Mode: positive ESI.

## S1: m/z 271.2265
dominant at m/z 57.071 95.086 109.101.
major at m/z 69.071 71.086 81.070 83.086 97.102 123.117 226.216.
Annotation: Peaks explained: 109.101 C8H13+, 95.086 C7H11+, 83.086 C6H11+, 57.071 C4H9+. Ion formula C16H31O3+; adduct and structure open. (p = 0.99). Retention 6.1 min. CE 30.
Candidates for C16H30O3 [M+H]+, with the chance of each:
- 9-Oxohexadecanoic acid, CCCCCCCC(=O)CCCCCCCC(=O)O, p=23%
- 10-keto palmitic acid, CCCCCCC(=O)CCCCCCCCC(=O)O, p=5%
- none of these, p=72%

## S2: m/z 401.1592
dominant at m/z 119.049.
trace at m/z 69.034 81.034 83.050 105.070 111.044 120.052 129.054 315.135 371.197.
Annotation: Ion C22H25O7+, likely [M+H]+ of C22H24O7; structure open. Class: Benzene and substituted derivatives. (p = 0.95). Retention 6.1 min. CE 30.

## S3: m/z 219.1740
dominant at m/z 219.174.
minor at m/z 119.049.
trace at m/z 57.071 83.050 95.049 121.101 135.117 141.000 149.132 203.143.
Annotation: Assigned ions: 203.143 C14H19O+, 119.049 C8H7O+. Ion formula C15H23O+; adduct and structure open. (p = 1.00). Retention 6.1 min. CE 30.

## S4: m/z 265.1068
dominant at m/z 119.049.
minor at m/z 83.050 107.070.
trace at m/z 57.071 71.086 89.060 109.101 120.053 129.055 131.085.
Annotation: Main product ions: 119.049 C8H7O+, 83.050 C5H7O+. Ion formula C14H17O5+; adduct and structure open. (p = 1.00). Retention 6.1 min. CE 30.

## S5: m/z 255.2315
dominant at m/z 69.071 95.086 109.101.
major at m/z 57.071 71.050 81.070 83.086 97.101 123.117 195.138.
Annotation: Fragments: 109.101 C8H13+, 97.101 C7H13+, 95.086 C7H11+, 81.070 C6H9+, 69.071 C5H9+, 57.071 C4H9+. Ion formula C16H31O2+; adduct and structure open. (p = 1.00). Retention 6.1 min. CE 30.

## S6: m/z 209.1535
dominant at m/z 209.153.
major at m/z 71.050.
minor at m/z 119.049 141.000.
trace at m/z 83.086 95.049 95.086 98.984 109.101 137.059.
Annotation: Ion formula C13H21O2+; adduct and structure open. (p = 0.99). Retention 6.2 min. CE 30.

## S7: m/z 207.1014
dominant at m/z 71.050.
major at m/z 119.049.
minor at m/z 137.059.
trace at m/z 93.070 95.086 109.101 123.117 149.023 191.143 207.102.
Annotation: Ion C12H15O3+, likely [M+H]+ of C12H14O3; structure open. Class: Benzene and substituted derivatives. (p = 0.98). Retention 6.2 min. CE 30.

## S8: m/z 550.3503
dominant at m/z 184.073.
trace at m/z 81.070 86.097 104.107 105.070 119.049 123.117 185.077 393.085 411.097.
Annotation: Ion formula C27H53NO8P+; adduct and structure open. Class: Glycerophospholipids. (p = 1.00). Retention 6.2 min. CE 30.

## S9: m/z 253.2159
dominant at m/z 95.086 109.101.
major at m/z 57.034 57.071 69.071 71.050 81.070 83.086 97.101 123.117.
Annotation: Fragments: 109.101 C8H13+, 95.086 C7H11+. Ion formula C16H29O2+; adduct and structure open. Class: Fatty Acyls. (p = 1.00). Retention 6.2 min. CE 30.

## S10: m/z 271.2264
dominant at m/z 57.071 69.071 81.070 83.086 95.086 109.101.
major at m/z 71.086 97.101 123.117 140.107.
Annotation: Main product ions: 109.101 C8H13+, 95.086 C7H11+, 83.086 C6H11+, 81.070 C6H9+, 69.071 C5H9+, 57.071 C4H9+. Ion formula C16H31O3+; adduct and structure open. (p = 1.00). Retention 6.3 min. CE 30.

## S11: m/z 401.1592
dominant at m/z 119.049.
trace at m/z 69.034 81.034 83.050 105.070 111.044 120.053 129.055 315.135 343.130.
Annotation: Ion C22H25O7+, likely [M+H]+ of C22H24O7; structure open. Class: Benzene and substituted derivatives. (p = 0.95). Retention 6.3 min. CE 30.

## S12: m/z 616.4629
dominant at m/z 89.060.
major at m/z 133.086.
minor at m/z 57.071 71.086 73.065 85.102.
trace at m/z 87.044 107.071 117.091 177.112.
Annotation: Fragment formulas: 133.086 C6H13O3+, 89.060 C4H9O2+. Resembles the [M+NH4]+ spectrum of Polidocanol (CCCCCCCCCCCCOCCOCCOCCOCCOCCOCCOCCOCCOCCO, m/z 600.4681); the precursor differs by +O. Likely C30H62O11, observed as [M+NH4]+. Reads as an extra oxygen (hydroxylated or oxidized form). The scaffold is a hypothesis. Retention 6.3 min. CE 30.

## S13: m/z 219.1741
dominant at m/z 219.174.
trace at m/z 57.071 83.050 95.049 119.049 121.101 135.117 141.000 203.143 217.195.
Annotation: Main product ions: 203.143 C14H19O+, 119.049 C8H7O+. Ion formula C15H23O+; adduct and structure open. (p = 1.00). Retention 6.3 min. CE 30.

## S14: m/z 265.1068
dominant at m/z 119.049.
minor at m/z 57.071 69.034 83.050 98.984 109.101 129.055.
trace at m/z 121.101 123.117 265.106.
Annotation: Ion formula C14H17O5+; adduct and structure open. (p = 1.00). Retention 6.3 min. CE 30.

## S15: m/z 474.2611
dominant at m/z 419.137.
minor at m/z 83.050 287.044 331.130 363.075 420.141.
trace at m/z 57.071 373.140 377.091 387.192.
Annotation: No annotation. Retention 6.4 min. CE 30.

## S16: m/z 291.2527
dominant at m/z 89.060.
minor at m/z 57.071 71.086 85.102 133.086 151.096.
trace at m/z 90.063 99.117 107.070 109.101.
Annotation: Assigned ions: 85.102 C6H13+, 71.086 C5H11+, 57.071 C4H9+. Ion C16H35O4+, likely [M+H]+ of C16H34O4; structure open. Class: Organooxygen compounds. (p = 0.99). Retention 6.4 min. CE 30.
Candidates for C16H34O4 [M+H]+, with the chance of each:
- 2-[2-(2-decoxyethoxy)ethoxy]ethanol, CCCCCCCCCCOCCOCCOCCO, p=50%
- 2-[2-(2-decan-2-yloxyethoxy)ethoxy]ethanol, CCCCCCCCC(C)OCCOCCOCCO, p=4%
- none of these, p=46%

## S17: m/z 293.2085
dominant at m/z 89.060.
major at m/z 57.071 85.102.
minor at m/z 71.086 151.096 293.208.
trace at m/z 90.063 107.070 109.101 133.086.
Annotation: Ion formula C16H30NaO3+; adduct and structure open. Another ion of the same compound would help confirm this. (p = 0.96). Retention 6.4 min. CE 30.

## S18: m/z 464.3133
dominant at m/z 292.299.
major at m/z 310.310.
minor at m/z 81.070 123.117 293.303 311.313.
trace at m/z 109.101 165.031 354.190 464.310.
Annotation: Main product ions: 292.299 C20H38N+, 109.101 C8H13+, 81.070 C6H9+. Ion C23H47NO6P+, likely [M+H]+ of C23H46NO6P; structure open. Class: Glycerophospholipids. (p = 0.94). Retention 6.4 min. CE 30.
Candidates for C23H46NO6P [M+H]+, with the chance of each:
- CCCCCC=CCC=CCCCCCCCCNCCOP(=O)(O)OCC(O)CO (in silico), p=14%
- none of these, p=86%

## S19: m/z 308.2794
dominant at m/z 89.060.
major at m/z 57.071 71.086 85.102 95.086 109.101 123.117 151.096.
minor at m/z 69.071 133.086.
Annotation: Ion C16H38NO4+, likely [M+NH4]+ of C16H34O4; structure open. (p = 0.92). Retention 6.4 min. CE 30.
Candidates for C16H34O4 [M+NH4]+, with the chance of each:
- 2-[2-(2-decoxyethoxy)ethoxy]ethanol, CCCCCCCCCCOCCOCCOCCO, p=37%
- 2-[2-[2-(7-methylnonoxy)ethoxy]ethoxy]ethanol, CCC(C)CCCCCCOCCOCCOCCO, p=4%
- none of these, p=59%

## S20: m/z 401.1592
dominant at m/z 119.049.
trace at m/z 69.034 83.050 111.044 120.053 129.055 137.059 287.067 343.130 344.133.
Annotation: Assigned ions: 119.049 C8H7O+, 83.050 C5H7O+. Ion C22H25O7+, likely [M+H]+ of C22H24O7; structure open. Class: Benzene and substituted derivatives. (p = 0.95). Retention 6.5 min. CE 30.

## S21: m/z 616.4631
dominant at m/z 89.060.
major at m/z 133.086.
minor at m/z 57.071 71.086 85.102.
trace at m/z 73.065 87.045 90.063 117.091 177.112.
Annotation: Assigned ions: 177.112 C8H17O4+, 133.086 C6H13O3+, 89.060 C4H9O2+, 85.102 C6H13+, 71.086 C5H11+, 57.071 C4H9+. Ion C30H66NO11+, likely [M+NH4]+ of C30H62O11; structure open. Class: Organooxygen compounds. (p = 0.99). Retention 6.5 min. CE 30.
Candidates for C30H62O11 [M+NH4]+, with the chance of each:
- CCCCCCCCCCOCCOCCOCCOCCOCCOCCOCCOCCOCCOCCO, p=46%
- none of these, p=54%

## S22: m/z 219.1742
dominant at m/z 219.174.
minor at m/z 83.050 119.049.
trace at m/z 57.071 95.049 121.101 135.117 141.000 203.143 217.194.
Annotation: Assigned ions: 119.049 C8H7O+, 83.050 C5H7O+. Ion formula C15H23O+; adduct and structure open. (p = 1.00). Retention 6.5 min. CE 30.

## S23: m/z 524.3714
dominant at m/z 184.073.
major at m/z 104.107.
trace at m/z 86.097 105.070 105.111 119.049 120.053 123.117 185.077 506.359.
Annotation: [M+H]+ of LPC 18:0, C26H54NO7P (rule-based lipid annotation). Retention 6.5 min. CE 30.

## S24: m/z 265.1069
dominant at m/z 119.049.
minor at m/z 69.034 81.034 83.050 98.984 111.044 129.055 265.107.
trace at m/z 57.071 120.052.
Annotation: Main product ions: 129.055 C6H9O3+, 119.049 C8H7O+, 69.034 C4H5O+. Ion formula C14H17O5+; adduct and structure open. (p = 1.00). Retention 6.5 min. CE 30.

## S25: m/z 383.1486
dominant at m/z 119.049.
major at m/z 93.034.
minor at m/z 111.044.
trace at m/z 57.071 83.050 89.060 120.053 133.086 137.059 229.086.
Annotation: Ion formula C22H23O6+; adduct and structure open. (p = 0.98). Retention 6.6 min. CE 30.

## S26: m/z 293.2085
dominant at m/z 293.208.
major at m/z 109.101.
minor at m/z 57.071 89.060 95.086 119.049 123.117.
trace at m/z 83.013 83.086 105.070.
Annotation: Ion formula C16H30NaO3+; adduct and structure open. Another ion of the same compound would help confirm this. (p = 0.97). Retention 6.6 min. CE 30.

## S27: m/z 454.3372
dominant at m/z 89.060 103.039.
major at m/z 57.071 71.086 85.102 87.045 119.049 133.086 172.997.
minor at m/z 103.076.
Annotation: Ion C22H48NO8+, likely [M+NH4]+ of C22H44O8; structure open. Class: Carboxylic acids and derivatives. (p = 0.94). Retention 6.6 min. CE 30.
Candidates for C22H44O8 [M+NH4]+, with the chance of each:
- CCCCCCCCCCOCCOCCOCCOCCOCCOCC(=O)O, p=24%
- none of these, p=76%

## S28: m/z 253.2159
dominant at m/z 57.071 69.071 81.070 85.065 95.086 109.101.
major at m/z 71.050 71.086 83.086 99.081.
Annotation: Ion formula C16H29O2+; adduct and structure open. Class: Fatty Acyls. (p = 1.00). Retention 6.6 min. CE 30.

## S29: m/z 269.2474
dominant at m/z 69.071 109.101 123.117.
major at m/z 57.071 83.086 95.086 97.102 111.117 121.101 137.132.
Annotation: Ion C17H33O2+, likely [M+H]+ of C17H32O2; structure open. (p = 0.85). Retention 6.6 min. CE 30.
Candidates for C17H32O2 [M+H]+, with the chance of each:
- CC(O)CC1C(C)(O)CCC2C(C)(C)CCCC21C, p=16%
- none of these, p=84%

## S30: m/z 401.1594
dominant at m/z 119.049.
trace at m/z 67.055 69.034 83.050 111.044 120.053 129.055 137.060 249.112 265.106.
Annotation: Peaks explained: 119.049 C8H7O+, 111.044 C6H7O2+. Ion C22H25O7+, likely [M+H]+ of C22H24O7; structure open. Class: Benzene and substituted derivatives. (p = 0.95). Retention 6.6 min. CE 30.

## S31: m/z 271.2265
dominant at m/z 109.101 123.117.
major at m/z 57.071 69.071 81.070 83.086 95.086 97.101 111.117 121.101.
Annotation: Ion formula C16H31O3+; adduct and structure open. (p = 1.00). Retention 6.7 min. CE 30.

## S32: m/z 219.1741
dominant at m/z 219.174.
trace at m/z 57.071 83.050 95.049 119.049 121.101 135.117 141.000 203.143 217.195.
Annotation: Ion formula C15H23O+; adduct and structure open. (p = 1.00). Retention 6.7 min. CE 30.

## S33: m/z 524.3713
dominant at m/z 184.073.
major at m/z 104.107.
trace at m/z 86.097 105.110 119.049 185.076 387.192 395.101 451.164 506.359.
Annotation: Fragment formulas: 184.073 C5H15NO4P+, 104.107 C5H14NO+, 86.097 C5H12N+. [M+H]+ of LPC 18:0, C26H54NO7P (rule-based lipid annotation). Retention 6.7 min. CE 30.

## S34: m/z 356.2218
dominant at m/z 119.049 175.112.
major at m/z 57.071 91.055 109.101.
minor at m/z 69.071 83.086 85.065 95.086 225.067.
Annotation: Ion C22H30NO3+, likely [M+NH4]+ of C22H26O3; structure open. (p = 0.90). Retention 6.7 min. CE 30.

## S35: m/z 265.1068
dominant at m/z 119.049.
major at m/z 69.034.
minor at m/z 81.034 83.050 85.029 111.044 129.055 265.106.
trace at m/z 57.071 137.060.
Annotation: Assigned ions: 119.049 C8H7O+, 69.034 C4H5O+. Ion formula C14H17O5+; adduct and structure open. (p = 1.00). Retention 6.7 min. CE 30.

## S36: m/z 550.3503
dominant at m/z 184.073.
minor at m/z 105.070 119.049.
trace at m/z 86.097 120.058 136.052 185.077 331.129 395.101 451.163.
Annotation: Ion formula C27H53NO8P+; adduct and structure open. Class: Glycerophospholipids. (p = 0.91). Retention 6.7 min. CE 30.

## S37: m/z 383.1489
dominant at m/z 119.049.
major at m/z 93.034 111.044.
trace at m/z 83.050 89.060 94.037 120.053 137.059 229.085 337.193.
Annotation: Assigned ions: 229.085 C14H13O3+, 119.049 C8H7O+, 111.044 C6H7O2+, 93.034 C6H5O+, 83.050 C5H7O+. Ion formula C22H23O6+; adduct and structure open. (p = 0.98). Retention 6.7 min. CE 30.

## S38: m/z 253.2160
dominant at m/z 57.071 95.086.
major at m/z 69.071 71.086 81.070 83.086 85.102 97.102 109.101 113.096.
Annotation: Ion formula C16H29O2+; adduct and structure open. (p = 1.00). Retention 6.8 min. CE 30.

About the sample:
Source: Cricetulus griseus
MS platform: Thermo Q Exactive Orbitrap
Extract: acidified chloroform/methanol (1:2)
Material: Golgi membrane from CHO cells
Sample metadata: chromatography: Reversed phase; ACQUITY BEH C8 column (2.1 × 100 mm, 1.7 µm); Golgi membrane sample
Data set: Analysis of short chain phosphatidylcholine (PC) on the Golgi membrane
